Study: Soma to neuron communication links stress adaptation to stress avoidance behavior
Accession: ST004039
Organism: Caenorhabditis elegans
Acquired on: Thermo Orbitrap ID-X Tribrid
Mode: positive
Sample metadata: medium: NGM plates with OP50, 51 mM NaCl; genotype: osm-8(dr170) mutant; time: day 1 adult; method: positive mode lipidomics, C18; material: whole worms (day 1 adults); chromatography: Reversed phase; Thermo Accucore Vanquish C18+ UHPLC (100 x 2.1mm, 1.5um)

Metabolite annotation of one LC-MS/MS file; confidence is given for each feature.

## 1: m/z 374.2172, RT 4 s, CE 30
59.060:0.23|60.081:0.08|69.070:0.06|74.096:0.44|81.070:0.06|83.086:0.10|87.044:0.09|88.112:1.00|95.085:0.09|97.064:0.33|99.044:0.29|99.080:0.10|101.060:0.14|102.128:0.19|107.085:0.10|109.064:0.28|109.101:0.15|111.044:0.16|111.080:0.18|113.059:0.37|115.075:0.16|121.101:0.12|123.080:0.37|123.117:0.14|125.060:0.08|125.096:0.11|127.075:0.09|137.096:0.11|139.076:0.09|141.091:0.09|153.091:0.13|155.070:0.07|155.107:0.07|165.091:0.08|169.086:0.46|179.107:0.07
Composition C18H32NO7+; not identified further. Confidence 0.93.
Peak formulas, by exact mass: 179.107: C11H15O2+ (loss of C7H17NO5) | 169.086: C9H13O3+ | 165.091: C10H13O2+ | 155.107: C9H15O2+ | 155.070: C8H11O3+ | 153.091: C9H13O2+ | 141.091: C8H13O2+ | 139.076: C8H11O2+ | 137.096: C9H13O+ | 127.075: C7H11O2+ | 125.096: C8H13O+ | 125.060: C7H9O2+ | 123.117: C9H15+ | 123.080: C8H11O+ | 121.101: C9H13+ | 115.075: C6H11O2+ | 113.059: C6H9O2+ | 111.080: C7H11O+ | 111.044: C6H7O2+ | 109.101: C8H13+ | 109.064: C7H9O+ | 107.085: C8H11+ | 101.060: C5H9O2+ | 99.080: C6H11O+ | 99.044: C5H7O2+ | 97.064: C6H9O+ | 95.085: C7H11+ | 87.044: C4H7O2+ | 83.086: C6H11+ | 81.070: C6H9+ | 69.070: C5H9+

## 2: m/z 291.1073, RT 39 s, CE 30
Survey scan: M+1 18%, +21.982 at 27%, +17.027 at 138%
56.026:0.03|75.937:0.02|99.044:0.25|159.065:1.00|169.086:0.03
Composition C12H19O8+; not identified further. Confidence 0.91.
Peak formulas, by exact mass: 159.065: C7H11O4+ (loss of C5H8O4) | 99.044: C5H7O2+ (loss of C7H12O6)

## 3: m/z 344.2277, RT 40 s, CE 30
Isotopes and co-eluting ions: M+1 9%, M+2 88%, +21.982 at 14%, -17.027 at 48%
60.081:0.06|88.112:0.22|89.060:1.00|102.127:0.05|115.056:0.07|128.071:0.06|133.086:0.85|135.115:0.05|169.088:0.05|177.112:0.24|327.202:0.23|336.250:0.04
Composition C14H34NO8+; not identified further. Class: Organooxygen compounds. Confidence 1.00.
Peak formulas, by exact mass: 177.112: C8H17O4+ (loss of C6H17NO4) | 133.086: C6H13O3+ | 89.060: C4H9O2+

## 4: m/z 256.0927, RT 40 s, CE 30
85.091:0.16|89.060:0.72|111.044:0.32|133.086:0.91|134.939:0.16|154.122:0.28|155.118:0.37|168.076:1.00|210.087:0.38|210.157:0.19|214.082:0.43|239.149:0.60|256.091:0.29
Likely formula C10H13N3O5 ([M+H]+, ion C10H14N3O5+). Confidence 0.97.
Peak formulas, by exact mass: 256.091: C10H14N3O5+ precursor | 214.082: C8H12N3O4+ (loss of C2H2O) | 210.087: C9H12N3O3+ (loss of CH2O2) | 168.076: C7H10N3O2+ (loss of C3H4O3) | 111.044: C6H7O2+ (loss of C4H7N3O3) | 89.060: C4H9O2+ (loss of C6H5N3O3)

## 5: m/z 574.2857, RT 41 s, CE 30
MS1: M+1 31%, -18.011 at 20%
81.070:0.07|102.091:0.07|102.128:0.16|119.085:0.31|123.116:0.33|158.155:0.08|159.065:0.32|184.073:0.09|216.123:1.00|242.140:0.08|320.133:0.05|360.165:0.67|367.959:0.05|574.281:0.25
Best ion formula, uncertain: C27H44NO12+. Confidence 0.78.
Peak formulas, by exact mass: 574.281: C27H44NO12+ precursor | 360.165: C16H26NO8+ | 320.133: C13H22NO8+ | 216.123: C10H18NO4+ | 159.065: C7H11O4+ | 123.116: C9H15+ | 119.085: C9H11+ | 102.128: C6H16N+ | 102.091: C5H12NO+ | 81.070: C6H9+

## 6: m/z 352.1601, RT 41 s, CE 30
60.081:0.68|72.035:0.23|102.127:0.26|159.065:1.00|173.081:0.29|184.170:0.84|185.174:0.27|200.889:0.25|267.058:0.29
Composition C14H26NO9+; not identified further. Confidence 0.94.
Peak formulas, by exact mass: 184.170: C11H22NO+ (loss of C3H4O8) | 173.081: C8H13O4+ (loss of C6H13NO5) | 159.065: C7H11O4+ (loss of C7H15NO5)

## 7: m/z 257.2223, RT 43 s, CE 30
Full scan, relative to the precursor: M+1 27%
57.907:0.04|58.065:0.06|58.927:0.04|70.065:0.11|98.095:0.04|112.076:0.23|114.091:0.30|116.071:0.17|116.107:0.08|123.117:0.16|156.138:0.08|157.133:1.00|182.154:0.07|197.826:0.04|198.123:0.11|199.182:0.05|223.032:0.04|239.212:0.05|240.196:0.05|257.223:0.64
Composition C14H29N2O2+; not identified further. Confidence 0.91.
Peak formulas, by exact mass: 257.223: C14H29N2O2+ precursor | 240.196: C14H26NO2+ (loss of NH3) | 239.212: C14H27N2O+ (loss of H2O) | 182.154: C11H20NO+ (loss of C3H9NO) | 157.133: C8H17N2O+ (loss of C6H12O) | 156.138: C9H18NO+ (loss of C5H11NO) | 123.117: C9H15+ (loss of C5H14N2O2) | 116.107: C6H14NO+ (loss of C8H15NO) | 116.071: C5H10NO2+ (loss of C9H19N) | 114.091: C6H12NO+ (loss of C8H17NO) | 112.076: C6H10NO+ (loss of C8H19NO) | 70.065: C4H8N+ (loss of C10H21NO2) | 58.065: C3H8N+ (loss of C11H21NO2)

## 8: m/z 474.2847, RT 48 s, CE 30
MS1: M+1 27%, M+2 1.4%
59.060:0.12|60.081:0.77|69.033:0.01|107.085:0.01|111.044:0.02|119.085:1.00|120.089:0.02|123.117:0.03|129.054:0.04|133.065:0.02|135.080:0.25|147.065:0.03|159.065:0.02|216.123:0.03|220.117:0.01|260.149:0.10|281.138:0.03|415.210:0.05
Best ion formula, uncertain: C27H40NO6+. Confidence 0.69.
Peak formulas, by exact mass: 415.210: C24H31O6+ (loss of C3H9N) | 260.149: C12H22NO5+ | 135.080: C9H11O+ | 119.085: C9H11+ | 60.081: C3H10N+

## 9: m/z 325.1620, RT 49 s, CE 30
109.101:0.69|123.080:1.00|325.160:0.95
Composition C15H26NaO6+; not identified further. This ion alone may not settle the call. Confidence 0.90.
Peak formulas, by exact mass: 325.160: C15H26NaO6+ precursor | 123.080: C8H11O+ | 109.101: C8H13+

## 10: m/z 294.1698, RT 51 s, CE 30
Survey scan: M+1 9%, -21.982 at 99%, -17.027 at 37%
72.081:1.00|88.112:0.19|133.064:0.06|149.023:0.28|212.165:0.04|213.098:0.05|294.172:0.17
Composition C16H24NO4+; not identified further. This ion alone may not settle the call. Confidence 0.94.
Peak formulas, by exact mass: 294.172: C16H24NO4+ precursor | 212.165: C12H22NO2+ (loss of C4H2O2) | 149.023: C8H5O3+ (loss of C8H19NO) | 133.064: C9H9O+ (loss of C7H15NO3)

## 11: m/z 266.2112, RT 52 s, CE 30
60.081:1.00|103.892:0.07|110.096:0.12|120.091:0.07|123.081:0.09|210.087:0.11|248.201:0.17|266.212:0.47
Composition C16H28NO2+; not identified further. Confidence 0.96.
Peak formulas, by exact mass: 266.212: C16H28NO2+ precursor | 248.201: C16H26NO+ (loss of H2O) | 123.081: C8H11O+ (loss of C8H17NO) | 110.096: C7H12N+ (loss of C9H16O2) | 60.081: C3H10N+

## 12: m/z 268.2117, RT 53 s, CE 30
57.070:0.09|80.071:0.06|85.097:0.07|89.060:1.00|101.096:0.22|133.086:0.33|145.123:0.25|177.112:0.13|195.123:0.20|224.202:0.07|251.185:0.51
[M+NH4]+ of C12H26O5: Tetraethyleneglycol monobutyl ether, CCCCOCCOCCOCCOCCO. Confidence 0.91.
Candidates for C12H26O5 [M+NH4]+, with the chance of each: Tetraethyleneglycol monobutyl ether, CCCCOCCOCCOCCOCCO: 0.91 | not listed: 0.09
Peak formulas, by exact mass: 251.185: C12H27O5+ (loss of NH3) | 195.123: C8H19O5+ (loss of C4H11N) | 145.123: C8H17O2+ (loss of C4H13NO3) | 133.086: C6H13O3+ (loss of C6H17NO2) | 101.096: C6H13O+ (loss of C6H17NO4) | 89.060: C4H9O2+ (loss of C8H21NO3) | 57.070: C4H9+

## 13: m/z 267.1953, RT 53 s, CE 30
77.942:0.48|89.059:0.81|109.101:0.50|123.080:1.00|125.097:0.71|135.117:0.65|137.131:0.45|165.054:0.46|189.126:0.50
Composition C16H27O3+; not identified further. Confidence 0.95.
Candidates for C16H26O3 [M+H]+, with the chance of each: COC(=O)C=C(C)CCC=C(C)CCC1OC1(C)C: 0.41 | CC(=O)OC(C)CCC1=C(C)C(=O)CC(C)C1(C)C: 0.18 | ethyl 3-oxo-5-(2,6,6-trimethylcyclohexen-1-yl)pentanoate, CCOC(=O)CC(=O)CCC1=C(C)CCCC1(C)C: 0.06 | not listed: 0.35
Peak formulas, by exact mass: 135.117: C10H15+ (loss of C6H12O3) | 125.097: C8H13O+ (loss of C8H14O2) | 123.080: C8H11O+ (loss of C8H16O2) | 109.101: C8H13+ (loss of C8H14O3)

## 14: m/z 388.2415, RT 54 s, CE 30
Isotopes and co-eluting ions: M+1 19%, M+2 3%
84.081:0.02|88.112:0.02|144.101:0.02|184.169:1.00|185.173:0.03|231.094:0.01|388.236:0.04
Best formula C22H33N3OS as [M+H]+; not identified further.
Peak formulas, by exact mass: 388.236: C22H34N3OS+ precursor | 184.169: C11H22NO+

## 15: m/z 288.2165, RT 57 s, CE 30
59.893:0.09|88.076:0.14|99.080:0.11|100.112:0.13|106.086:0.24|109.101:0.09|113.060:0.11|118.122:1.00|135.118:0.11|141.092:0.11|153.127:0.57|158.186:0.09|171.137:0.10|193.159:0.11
Composition C15H30NO4+; not identified further. Confidence 0.99.
Peak formulas, by exact mass: 193.159: C13H21O+ (loss of C2H9NO3) | 171.137: C10H19O2+ (loss of C5H11NO2) | 153.127: C10H17O+ (loss of C5H13NO3) | 113.060: C6H9O2+ (loss of C9H21NO2) | 109.101: C8H13+ (loss of C7H17NO4) | 99.080: C6H11O+ (loss of C9H19NO3)

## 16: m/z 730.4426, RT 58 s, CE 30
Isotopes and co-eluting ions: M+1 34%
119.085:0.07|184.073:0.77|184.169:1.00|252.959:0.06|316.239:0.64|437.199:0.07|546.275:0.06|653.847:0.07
The ion is best explained as C41H65NO8P+.
Peak formulas, by exact mass: 184.169: C11H22NO+ | 184.073: C5H15NO4P+ | 119.085: C9H11+

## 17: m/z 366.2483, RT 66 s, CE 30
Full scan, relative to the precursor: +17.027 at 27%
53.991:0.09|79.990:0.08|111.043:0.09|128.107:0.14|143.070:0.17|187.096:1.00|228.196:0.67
Composition C17H36NO7+; not identified further. Confidence 0.97.
Peak formulas, by exact mass: 228.196: C13H26NO2+ (loss of C4H10O5) | 187.096: C9H15O4+ (loss of C8H21NO3) | 143.070: C7H11O3+

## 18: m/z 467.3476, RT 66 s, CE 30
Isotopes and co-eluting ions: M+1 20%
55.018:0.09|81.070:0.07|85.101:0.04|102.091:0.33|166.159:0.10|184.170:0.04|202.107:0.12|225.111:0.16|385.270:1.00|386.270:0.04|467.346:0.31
Best ion formula, uncertain: C26H47N2O5+. This ion alone may not settle the call. Confidence 0.81.
Peak formulas, by exact mass: 467.346: C26H47N2O5+ precursor | 385.270: C20H37N2O5+ (loss of C6H10) | 225.111: C12H17O4+ | 202.107: C9H16NO4+ | 184.170: C11H22NO+ | 166.159: C11H20N+ | 102.091: C5H12NO+ | 81.070: C6H9+ | 55.018: C3H3O+
